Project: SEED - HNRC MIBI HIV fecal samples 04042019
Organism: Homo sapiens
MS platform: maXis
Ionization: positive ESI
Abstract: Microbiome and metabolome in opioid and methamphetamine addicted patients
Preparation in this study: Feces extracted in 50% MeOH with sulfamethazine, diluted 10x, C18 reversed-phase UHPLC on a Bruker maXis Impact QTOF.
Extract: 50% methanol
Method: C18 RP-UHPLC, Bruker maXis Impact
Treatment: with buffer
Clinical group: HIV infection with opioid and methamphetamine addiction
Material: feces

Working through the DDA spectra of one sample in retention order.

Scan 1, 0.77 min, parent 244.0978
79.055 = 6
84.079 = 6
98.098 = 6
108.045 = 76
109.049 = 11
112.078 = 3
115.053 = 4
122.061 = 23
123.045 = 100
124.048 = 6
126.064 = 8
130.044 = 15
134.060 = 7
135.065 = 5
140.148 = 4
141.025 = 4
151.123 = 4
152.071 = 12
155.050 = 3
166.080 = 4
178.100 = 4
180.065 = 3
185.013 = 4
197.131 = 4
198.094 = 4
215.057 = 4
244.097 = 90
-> Likely formula C14H13NO3 ([M+H]+, ion C14H14NO3+).
Peak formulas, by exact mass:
- 79.055: C6H7+
- 108.045: C6H6NO+
- 122.061: C7H8NO+
- 123.045: C7H7O2+
- 134.060: C8H8NO+
- 152.071: C8H10NO2+
- 244.097: C14H14NO3+ precursor

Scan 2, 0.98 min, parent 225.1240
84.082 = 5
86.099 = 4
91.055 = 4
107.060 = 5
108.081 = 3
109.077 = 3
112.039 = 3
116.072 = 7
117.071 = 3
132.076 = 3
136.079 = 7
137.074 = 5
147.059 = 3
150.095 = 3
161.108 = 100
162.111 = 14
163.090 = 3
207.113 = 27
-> Likely formula C11H16N2O3 ([M+H]+, ion C11H17N2O3+).
Peak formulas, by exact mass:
- 84.082: C5H10N+
- 91.055: C7H7+
- 107.060: C6H7N2+
- 116.072: C5H10NO2+
- 161.108: C10H13N2+
- 207.113: C11H15N2O2+

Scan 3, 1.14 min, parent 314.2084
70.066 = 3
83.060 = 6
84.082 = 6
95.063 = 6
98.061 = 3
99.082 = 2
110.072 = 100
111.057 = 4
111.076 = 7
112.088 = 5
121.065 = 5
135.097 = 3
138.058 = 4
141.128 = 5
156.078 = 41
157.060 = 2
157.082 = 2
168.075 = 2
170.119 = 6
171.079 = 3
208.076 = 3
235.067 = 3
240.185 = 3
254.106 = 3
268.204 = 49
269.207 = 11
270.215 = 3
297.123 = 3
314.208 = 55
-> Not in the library, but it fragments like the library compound (CCCCCC(CC)NC(Cc1cnc[nH]1)C(=O)O) offset by +46.0055 = +CH2O2. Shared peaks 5, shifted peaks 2. So [M+H]+ of C15H27N3O4. The formula is firmer than the structure.
Peak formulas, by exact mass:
- 83.060: C4H7N2+
- 110.072: C5H8N3+
- 112.088: C5H10N3+
- 156.078: C6H10N3O2+
- 268.204: C14H26N3O2+
- 314.208: C15H28N3O4+ precursor

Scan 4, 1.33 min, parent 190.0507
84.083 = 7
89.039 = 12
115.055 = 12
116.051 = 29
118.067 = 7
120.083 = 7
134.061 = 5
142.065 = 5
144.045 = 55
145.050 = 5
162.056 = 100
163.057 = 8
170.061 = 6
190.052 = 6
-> Level 3: C10H7NO3 | [M+H]+ | Kynurenic acid or isomer | O=C(O)c1cc(O)c2ccccc2n1 Could also be 1-oxo-1,2-dihydroisoquinoline-3-carboxylic acid (O=C(O)c1cc2ccccc2c(=O)[nH]1).
Peak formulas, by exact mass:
- 89.039: C7H5+
- 116.051: C8H6N+
- 134.061: C8H8NO+
- 144.045: C9H6NO+
- 162.056: C9H8NO2+
- 190.052: C10H8NO3+ precursor

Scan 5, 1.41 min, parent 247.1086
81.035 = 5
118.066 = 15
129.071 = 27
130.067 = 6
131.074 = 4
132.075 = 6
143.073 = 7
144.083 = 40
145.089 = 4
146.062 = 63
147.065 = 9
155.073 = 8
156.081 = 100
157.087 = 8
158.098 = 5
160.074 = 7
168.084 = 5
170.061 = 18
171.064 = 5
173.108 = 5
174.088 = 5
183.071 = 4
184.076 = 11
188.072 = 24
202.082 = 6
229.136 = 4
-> Likely formula C13H14N2O3 ([M+H]+, ion C13H15N2O3+).
Peak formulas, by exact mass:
- 81.035: C5H5O+
- 118.066: C8H8N+
- 129.071: C10H9+
- 130.067: C9H8N+
- 144.083: C10H10N+
- 146.062: C9H8NO+
- 155.073: C8H11O3+
- 156.081: C11H10N+
- 158.098: C11H12N+
- 170.061: C11H8NO+
- 173.108: C11H13N2+
- 184.076: C12H10NO+
- 188.072: C11H10NO2+
Possible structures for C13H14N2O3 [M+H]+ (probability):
- 38% O=C(O)C1Cc2c([nH]c3ccccc23)C(CO)N1
- 4% 3-(2-acetyl-1H-indol-3-yl)-2-aminopropanoic acid, CC(=O)c1[nH]c2ccccc2c1CC(N)C(=O)O
- 3% 3-(3-acetylindol-3-yl)-2-aminopropanoic acid, CC(=O)C1(CC(N)C(=O)O)C=Nc2ccccc21
- 55% something else

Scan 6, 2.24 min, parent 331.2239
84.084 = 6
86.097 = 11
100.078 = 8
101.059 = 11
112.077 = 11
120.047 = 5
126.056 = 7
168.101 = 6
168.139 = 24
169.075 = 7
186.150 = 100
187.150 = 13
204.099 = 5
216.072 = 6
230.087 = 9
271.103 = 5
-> Likely formula C16H30N2O5 ([M+H]+, ion C16H31N2O5+). Likely class: Carboxylic acids and derivatives.
Peak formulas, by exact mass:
- 86.097: C5H12N+
- 100.078: C5H10NO+
- 101.059: C5H9O2+
- 112.077: C6H10NO+
- 126.056: C6H8NO2+
- 168.139: C10H18NO+
- 186.150: C10H20NO2+
- 187.150: C14H19+

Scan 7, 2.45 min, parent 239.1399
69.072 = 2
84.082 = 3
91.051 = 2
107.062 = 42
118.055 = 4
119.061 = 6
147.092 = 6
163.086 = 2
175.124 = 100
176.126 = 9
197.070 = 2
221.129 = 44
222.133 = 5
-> Likely formula C12H18N2O3 ([M+H]+, ion C12H19N2O3+).
Peak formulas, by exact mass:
- 107.062: C6H7N2+
- 119.061: C7H7N2+
- 147.092: C9H11N2+
- 175.124: C11H15N2+
- 221.129: C12H17N2O2+

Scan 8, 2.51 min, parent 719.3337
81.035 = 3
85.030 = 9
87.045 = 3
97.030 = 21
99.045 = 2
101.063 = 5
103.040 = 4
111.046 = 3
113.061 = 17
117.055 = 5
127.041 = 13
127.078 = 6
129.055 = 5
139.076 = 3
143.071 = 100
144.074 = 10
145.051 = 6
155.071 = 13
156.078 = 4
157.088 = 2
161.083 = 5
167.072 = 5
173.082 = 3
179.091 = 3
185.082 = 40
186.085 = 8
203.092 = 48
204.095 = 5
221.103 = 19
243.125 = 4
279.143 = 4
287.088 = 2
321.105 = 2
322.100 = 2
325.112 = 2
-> Unknown.

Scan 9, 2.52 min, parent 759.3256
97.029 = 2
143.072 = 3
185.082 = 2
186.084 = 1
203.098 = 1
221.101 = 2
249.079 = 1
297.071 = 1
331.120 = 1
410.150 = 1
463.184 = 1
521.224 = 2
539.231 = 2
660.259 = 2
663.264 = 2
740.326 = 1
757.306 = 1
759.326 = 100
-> Not annotated.

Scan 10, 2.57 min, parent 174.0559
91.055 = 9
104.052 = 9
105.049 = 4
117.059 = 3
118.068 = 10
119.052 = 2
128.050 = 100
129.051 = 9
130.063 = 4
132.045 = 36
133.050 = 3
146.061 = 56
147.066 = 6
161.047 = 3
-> The ion is C10H8NO2+.
Peak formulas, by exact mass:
- 91.055: C7H7+
- 104.052: C7H6N+
- 128.050: C9H6N+
- 132.045: C8H6NO+
- 146.061: C9H8NO+
Possible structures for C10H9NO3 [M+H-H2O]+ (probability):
- 30% (2-oxo-2,3-dihydro-1H-indol-3-yl)acetic acid, O=C(O)CC1C(O)=Nc2ccccc21
- 70% something else

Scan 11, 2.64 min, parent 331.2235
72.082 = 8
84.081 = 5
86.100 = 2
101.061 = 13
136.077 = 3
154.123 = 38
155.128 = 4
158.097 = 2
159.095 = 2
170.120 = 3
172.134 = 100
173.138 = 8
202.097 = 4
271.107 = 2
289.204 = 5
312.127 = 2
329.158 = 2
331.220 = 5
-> Likely formula C16H30N2O5 ([M+H]+, ion C16H31N2O5+). Likely class: Carboxylic acids and derivatives.
Peak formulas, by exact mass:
- 72.082: C4H10N+
- 84.081: C5H10N+
- 101.061: C5H9O2+
- 154.123: C9H16NO+
- 172.134: C9H18NO2+
- 289.204: C15H29O5+

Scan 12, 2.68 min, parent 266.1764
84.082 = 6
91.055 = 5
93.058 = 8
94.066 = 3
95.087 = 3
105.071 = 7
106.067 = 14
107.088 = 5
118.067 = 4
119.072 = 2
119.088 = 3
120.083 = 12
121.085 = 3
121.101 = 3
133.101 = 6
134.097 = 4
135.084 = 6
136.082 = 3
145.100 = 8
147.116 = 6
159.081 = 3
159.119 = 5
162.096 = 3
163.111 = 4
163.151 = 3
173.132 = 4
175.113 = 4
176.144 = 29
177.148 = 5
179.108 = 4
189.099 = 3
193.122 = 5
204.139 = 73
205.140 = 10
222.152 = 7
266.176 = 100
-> The ion is C15H24NO3+.
Peak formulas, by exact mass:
- 84.082: C5H10N+
- 91.055: C7H7+
- 94.066: C6H8N+
- 95.087: C7H11+
- 105.071: C8H9+
- 106.067: C7H8N+
- 118.067: C8H8N+
- 120.083: C8H10N+
- 133.101: C10H13+
- 134.097: C9H12N+
- 159.119: C12H15+
- 163.151: C12H19+
- 173.132: C13H17+
- 175.113: C12H15O+
- 176.144: C12H18N+
- 179.108: C11H15O2+
- 193.122: C12H17O2+
- 204.139: C13H18NO+
- 222.152: C13H20NO2+
- 266.176: C15H24NO3+ precursor

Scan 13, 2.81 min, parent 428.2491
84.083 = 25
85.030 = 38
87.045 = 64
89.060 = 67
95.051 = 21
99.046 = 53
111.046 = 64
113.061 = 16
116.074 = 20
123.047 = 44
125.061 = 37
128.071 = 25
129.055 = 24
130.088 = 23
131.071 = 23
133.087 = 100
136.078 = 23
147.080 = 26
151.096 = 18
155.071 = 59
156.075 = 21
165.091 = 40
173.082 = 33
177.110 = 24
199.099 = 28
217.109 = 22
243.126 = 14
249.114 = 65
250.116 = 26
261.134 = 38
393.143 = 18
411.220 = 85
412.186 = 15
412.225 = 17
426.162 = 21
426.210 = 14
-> The ion is C18H38NO10+.
Peak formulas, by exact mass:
- 85.030: C4H5O2+
- 87.045: C4H7O2+
- 89.060: C4H9O2+
- 95.051: C6H7O+
- 99.046: C5H7O2+
- 111.046: C6H7O2+
- 113.061: C6H9O2+
- 125.061: C7H9O2+
- 129.055: C6H9O3+
- 131.071: C6H11O3+
- 133.087: C6H13O3+
- 147.080: C10H11O+
- 155.071: C8H11O3+
- 165.091: C10H13O2+
- 173.082: C8H13O4+
- 199.099: C10H15O4+
- 217.109: C10H17O5+

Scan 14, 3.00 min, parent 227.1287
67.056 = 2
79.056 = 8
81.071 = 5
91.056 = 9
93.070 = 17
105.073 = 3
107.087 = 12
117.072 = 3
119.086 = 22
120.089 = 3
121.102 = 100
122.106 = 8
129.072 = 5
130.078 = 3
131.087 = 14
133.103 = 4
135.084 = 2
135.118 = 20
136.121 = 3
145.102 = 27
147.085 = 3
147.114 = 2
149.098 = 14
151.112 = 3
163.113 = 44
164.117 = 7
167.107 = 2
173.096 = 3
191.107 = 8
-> Likely formula C12H18O4 ([M+H]+, ion C12H19O4+).
Peak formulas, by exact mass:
- 79.056: C6H7+
- 81.071: C6H9+
- 91.056: C7H7+
- 93.070: C7H9+
- 107.087: C8H11+
- 119.086: C9H11+
- 121.102: C9H13+
- 129.072: C10H9+
- 131.087: C10H11+
- 133.103: C10H13+
- 135.118: C10H15+
- 145.102: C11H13+
- 149.098: C10H13O+
- 163.113: C11H15O+
- 191.107: C12H15O2+
Possible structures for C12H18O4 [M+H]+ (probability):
- 16% 12-hydroxyjasmonic acid, O=C(O)CC1CCC(=O)C1CC=CCCO
- 10% 5-[4-(5-oxooxolan-2-yl)butyl]oxolan-2-one, O=C1CCC(CCCCC2CCC(=O)O2)O1
- 3% 3-(2-oxo-1-oxaspiro[4.5]decan-4-yl)propanoic acid, O=C(O)CCC1CC(=O)OC12CCCCC2
- 71% something else

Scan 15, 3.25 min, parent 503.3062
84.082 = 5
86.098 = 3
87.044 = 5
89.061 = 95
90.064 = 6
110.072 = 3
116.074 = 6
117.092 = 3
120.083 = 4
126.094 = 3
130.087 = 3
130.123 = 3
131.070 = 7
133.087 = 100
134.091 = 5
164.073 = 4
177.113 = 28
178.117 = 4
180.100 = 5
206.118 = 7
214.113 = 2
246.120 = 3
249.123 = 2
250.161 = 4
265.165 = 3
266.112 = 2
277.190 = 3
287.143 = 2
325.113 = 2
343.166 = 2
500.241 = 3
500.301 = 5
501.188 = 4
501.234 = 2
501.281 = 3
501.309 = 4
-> The ion is C22H47O12+.
Peak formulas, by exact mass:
- 87.044: C4H7O2+
- 89.061: C4H9O2+
- 131.070: C6H11O3+
- 133.087: C6H13O3+
- 177.113: C8H17O4+

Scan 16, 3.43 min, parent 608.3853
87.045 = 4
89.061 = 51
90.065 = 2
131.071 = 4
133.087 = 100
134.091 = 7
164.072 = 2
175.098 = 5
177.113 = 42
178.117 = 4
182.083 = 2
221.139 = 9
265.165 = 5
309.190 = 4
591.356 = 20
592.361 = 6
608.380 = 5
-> The ion is C26H58NO14+.
Peak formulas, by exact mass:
- 87.045: C4H7O2+
- 89.061: C4H9O2+
- 131.071: C6H11O3+
- 133.087: C6H13O3+
- 175.098: C8H15O4+
- 177.113: C8H17O4+
- 221.139: C10H21O5+
- 265.165: C12H25O6+

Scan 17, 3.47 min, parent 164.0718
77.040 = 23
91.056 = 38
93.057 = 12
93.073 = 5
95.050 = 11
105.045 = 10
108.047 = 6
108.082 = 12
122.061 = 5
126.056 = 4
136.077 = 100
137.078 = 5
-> The ion is C9H10NO2+.
Peak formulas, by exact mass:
- 77.040: C6H5+
- 91.056: C7H7+
- 95.050: C6H7O+
- 108.082: C7H10N+
- 122.061: C7H8NO+
- 136.077: C8H10NO+

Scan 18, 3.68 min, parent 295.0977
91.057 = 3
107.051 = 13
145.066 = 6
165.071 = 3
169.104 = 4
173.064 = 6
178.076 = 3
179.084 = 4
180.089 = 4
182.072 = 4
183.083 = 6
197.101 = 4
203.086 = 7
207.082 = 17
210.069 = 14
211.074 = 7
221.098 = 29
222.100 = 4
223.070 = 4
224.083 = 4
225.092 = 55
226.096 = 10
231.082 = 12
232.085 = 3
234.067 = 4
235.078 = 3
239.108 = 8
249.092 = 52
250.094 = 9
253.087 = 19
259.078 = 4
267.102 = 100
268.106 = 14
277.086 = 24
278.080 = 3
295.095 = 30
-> The ion is C18H15O4+.
Peak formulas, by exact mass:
- 107.051: C7H7O+
- 145.066: C10H9O+
- 183.083: C13H11O+
- 203.086: C16H11+
- 207.082: C15H11O+
- 221.098: C16H13O+
- 225.092: C15H13O2+
- 231.082: C17H11O+
- 239.108: C16H15O2+
- 249.092: C17H13O2+
- 253.087: C16H13O3+
- 267.102: C17H15O3+
- 277.086: C18H13O3+
